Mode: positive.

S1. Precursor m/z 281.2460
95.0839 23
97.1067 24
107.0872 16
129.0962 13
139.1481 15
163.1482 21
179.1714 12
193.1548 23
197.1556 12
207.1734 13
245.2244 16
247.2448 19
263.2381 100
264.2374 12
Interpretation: The ion is C18H33O2+. Estimated probability 0.98. Retention 453 s.
Assigned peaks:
- 95.0839 C7H11+
- 107.0872 C8H11+
- 139.1481 C10H19+
- 163.1482 C12H19+
- 197.1556 C12H21O2+ loss of C6H12
- 207.1734 C14H23O+ loss of C4H10O
- 245.2244 C18H29+ loss of 2 H2O
- 263.2381 C18H31O+ loss of H2O

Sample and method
Organism or sample type: Homo sapiens
Instrument: maXis
Preparation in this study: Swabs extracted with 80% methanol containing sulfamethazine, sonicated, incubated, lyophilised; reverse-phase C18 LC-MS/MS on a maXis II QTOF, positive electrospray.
Sample: material: skin swab; clinical group: deceased; extract: 80% methanol; method: reverse phase C18, positive ESI, maXis II; treatment: decomposition of donor body outdoors
Title: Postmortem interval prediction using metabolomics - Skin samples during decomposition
